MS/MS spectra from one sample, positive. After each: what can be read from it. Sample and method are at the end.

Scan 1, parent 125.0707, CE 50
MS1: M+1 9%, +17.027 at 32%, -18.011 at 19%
107.0608  1000 <C6H7N2+ (H2O lost)>
125.0713  897 <precursor>
80.0494  503 <C5H6N+ (CH3NO lost)>
69.0448  341 <C3H5N2+ (C3H4O lost)>
52.9849  331
Likely formula C6H8N2O ([M+H]+, ion C6H9N2O+). tR 614 s.
Possible structures for C6H8N2O [M+H]+ (probability): 2,4-diaminophenol, Nc1ccc(O)c(N)c1 0.35 | other 0.65

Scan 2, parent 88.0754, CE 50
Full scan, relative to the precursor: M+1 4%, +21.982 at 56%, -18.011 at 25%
88.0756  1000 <precursor>
70.0651  656 <C4H8N+ (H2O lost)>
43.0179  351 <C2H3O+ (C2H7N lost)>
42.0339  176 <C2H4N+ (C2H6O lost)>
71.0494  103 <C4H7O+ (NH3 lost)>
60.9041  87
Composition C4H10NO+; not identified further. tR 615 s.

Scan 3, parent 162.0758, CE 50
103.0393  1000 <C4H7O3+ (C2H5NO lost)>
60.0807  672 <C3H10N+ (C3H2O4 lost)>
57.0336  411 <C3H5O+ (C3H7NO3 lost)>
Composition C6H12NO4+; not identified further. tR 612 s.

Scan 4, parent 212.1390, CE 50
153.0656  1000 <C7H9N2O2+ (C3H9N lost)>
58.0652  976 <C3H8N+ (C7H10N2O2 lost)>
111.0552  853 <C5H7N2O+ (C5H11NO lost)>
60.0810  384 <C3H10N+ (C7H8N2O2 lost)>
109.0763  376 <C6H9N2+ (C4H9NO2 lost)>
165.9316  343
204.1517  326
Composition C10H18N3O2+; not identified further. tR 613 s.

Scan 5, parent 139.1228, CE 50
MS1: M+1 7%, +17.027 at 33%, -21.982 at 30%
139.1228  1000 <precursor>
98.0961  132 <C6H12N+ (C2H3N lost)>
111.0916  118 <C6H11N2+ (C2H4 lost)>
92.1102  103
70.0648  84 <C4H8N+ (C4H7N lost)>
42.0337  74 <C2H4N+ (C6H11N lost)>
121.0397  42
97.0758  37 <C5H9N2+ (C3H6 lost)>
124.0989  30
66.0710  29
Composition C8H15N2+; not identified further. tR 612 s.

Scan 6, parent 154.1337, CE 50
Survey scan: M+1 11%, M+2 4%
95.0602  1000 <C5H7N2+ (C3H9N lost)>
154.1337  624 <precursor>
60.0807  208 <C3H10N+ (C5H6N2 lost)>
68.0493  56 <C4H6N+ (C4H10N2 lost)>
Composition C8H16N3+; not identified further. Possibly formed in the source. tR 612 s.

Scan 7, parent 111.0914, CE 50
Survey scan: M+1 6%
111.0915  1000 <precursor>
70.0650  198 <C4H8N+ (C2H3N lost)>
42.0339  11 <C2H4N+ (C4H7N lost)>
43.0542  10 <C3H7+ (C3H4N2 lost)>
Composition C6H11N2+; not identified further. tR 615 s.

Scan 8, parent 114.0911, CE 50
44.0494  1000 <C2H6N+ (C4H6O lost)>
114.0910  212 <precursor>
72.0808  201 <C4H10N+ (C2H2O lost)>
86.0711  110
86.0596  58 <C4H8NO+ (C2H4 lost)>
43.0177  57 <C2H3O+ (C4H9N lost)>
58.0650  55 <C3H8N+ (C3H4O lost)>
70.0648  48 <C4H8N+ (C2H4O lost)>
97.0837  38
73.8951  30
Composition C6H12NO+; not identified further. tR 612 s.

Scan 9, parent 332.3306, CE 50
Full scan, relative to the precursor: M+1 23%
91.0541  1000 <C7H7+>
332.3307  760 <precursor>
58.0650  399 <C3H8N+>
240.2685  269 <C16H34N+ (C7H8 lost)>
240.2389  22
Composition C23H42N+; not identified further. Class: Benzene and substituted derivatives. tR 614 s.

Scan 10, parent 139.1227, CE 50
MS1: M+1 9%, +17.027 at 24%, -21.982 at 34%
139.1228  1000 <precursor>
98.0967  117 <C6H12N+ (C2H3N lost)>
111.0915  109 <C6H11N2+ (C2H4 lost)>
92.1099  81
70.0649  72 <C4H8N+ (C4H7N lost)>
42.0338  52 <C2H4N+ (C6H11N lost)>
97.0761  51 <C5H9N2+ (C3H6 lost)>
124.0991  43
121.0393  29
121.0747  24
Composition C8H15N2+; not identified further. tR 616 s.

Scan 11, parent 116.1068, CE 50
70.0651  1000 <C4H8N+ (C2H6O lost)>
72.0808  291 <C4H10N+ (C2H4O lost)>
116.1071  153 <precursor>
98.0965  135 <C6H12N+ (H2O lost)>
43.0177  78 <C2H3O+ (C4H11N lost)>
73.0840  77
70.0289  66
74.0233  53
75.9408  43
Composition C6H14NO+; not identified further. tR 613 s.

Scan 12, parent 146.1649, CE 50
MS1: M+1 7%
72.0807  1000 <C4H10N+ (*CCCCN)>
112.1120  194
84.0807  93
58.0651  88 <C3H8N+ (C4H12N2 lost)>
146.1649  85 <precursor>
129.1385  78 <C7H17N2+ (NH3 lost)>
75.0916  37 <C3H11N2+ (C4H9N lost)>
Neutral formula C7H19N3 ([M+H]+); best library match spermidine, SMILES NCCCCNCCCN. tR 615 s.

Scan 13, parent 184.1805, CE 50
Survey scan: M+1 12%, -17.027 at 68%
113.1072  1000 <C6H13N2+ (C4H9N lost)>
72.0807  903 <C4H10N+ (C6H12N2 lost)>
86.0967  749 <C5H12N+ (C5H10N2 lost)>
124.9997  583
139.1232  366 <C8H15N2+ (C2H7N lost)>
98.0962  254 <C6H12N+ (C4H10N2 lost)>
84.9837  220
136.0441  191
Composition C10H22N3+; not identified further. tR 612 s.

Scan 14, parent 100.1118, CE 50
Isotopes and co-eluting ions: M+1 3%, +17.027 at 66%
100.1120  1000 <precursor>
55.0543  257 <C4H7+ (C2H7N lost)>
72.0808  113 <C4H10N+ (C2H4 lost)>
83.0855  85 <C6H11+ (NH3 lost)>
41.9727  63
91.1134  60
Composition C6H14N+; not identified further. tR 616 s.

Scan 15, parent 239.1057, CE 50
239.1059  1000 <precursor>
89.0597  308 <C4H9O2+ (C4H10N2O2S lost)>
131.1178  299 <C6H15N2O+ (*N1CCN(CCO)CC1)>
88.0759  131 <C4H10NO+ (C4H9NO3S lost)>
159.8916  114
144.9220  92
C8H18N2O4S, seen as [M+H]+; assigned to 4-(2-Hydroxyethyl)-1-piperazineethanesulfonic acid, O=S(=O)(O)CCN1CCN(CCO)CC1. tR 611 s.
Possible structures for C8H18N2O4S [M+H]+ (probability): 4-(2-Hydroxyethyl)-1-piperazineethanesulfonic acid, O=S(=O)(O)CCN1CCN(CCO)CC1 0.96 | other 0.04

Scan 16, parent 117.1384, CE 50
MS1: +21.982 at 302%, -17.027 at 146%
100.1122  1000 <C6H14N+ (NH3 lost)>
58.0651  702 <C3H8N+ (C3H9N lost)>
72.0810  317 <C4H10N+ (C2H7N lost)>
55.0545  223 <C4H7+ (C2H10N2 lost)>
71.0682  204
Likely formula C6H16N2 ([M+H]+, ion C6H17N2+). tR 616 s.

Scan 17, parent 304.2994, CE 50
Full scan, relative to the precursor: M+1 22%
91.0541  1000 <C7H7+>
304.2996  779 <precursor>
58.0650  361 <C3H8N+>
212.2376  227 <C14H30N+ (C7H8 lost)>
85.8866  24
249.1356  21
Composition C21H38N+; not identified further. Class: Benzene and substituted derivatives. tR 613 s.

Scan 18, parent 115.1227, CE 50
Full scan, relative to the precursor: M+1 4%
72.0807  1000 <C4H10N+ (C2H5N lost)>
55.0541  283 <C4H7+ (C2H8N2 lost)>
115.1233  85 <precursor>
98.0963  61 <C6H12N+ (NH3 lost)>
70.0651  53 <C4H8N+ (C2H7N lost)>
44.0495  49 <C2H6N+ (C4H9N lost)>
73.0159  27
97.9062  25
Composition C6H15N2+; not identified further. tR 614 s.

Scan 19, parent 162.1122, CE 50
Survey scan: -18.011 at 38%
162.1126  1000 <precursor>
60.0807  427 <C3H10N+ (C4H6O3 lost)>
116.0706  303 <C5H10NO2+ (C2H6O lost)>
85.0285  262 <C4H5O2+ (C3H11NO lost)>
115.0855  253
Composition C7H16NO3+; not identified further. tR 614 s.

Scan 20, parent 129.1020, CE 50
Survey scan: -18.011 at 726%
129.1022  1000 <precursor>
112.0997  476
112.1111  302
84.0808  97 <C5H10N+ (CH3NO lost)>
83.0603  68 <C4H7N2+ (C2H6O lost)>
58.0652  55 <C3H8N+ (C3H5NO lost)>
78.9873  38
Composition C6H13N2O+; not identified further. tR 614 s.
Possible structures for C6H12N2O [M+H]+ (probability): 1-oxido-4-aza-1-azoniabicyclo[2.2.2]octane, [O-][N+]12CCN(CC1)CC2 0.22 | 6-hydroxy-1,6-diazabicyclo[3.2.1]octane, ON1CN2CCCC1C2 0.04 | other 0.74

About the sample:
Source: Homo sapiens (uninfected)
MS platform: Thermo Orbitrap Exploris 240
Run details: time: 12 h; treatment: vehicle (DMSO); health: uninfected; material: red blood cells; chromatography: HILIC; Atlantis Premier BEH Z-HILIC (100 x 2.1mm, 1.7um)
Data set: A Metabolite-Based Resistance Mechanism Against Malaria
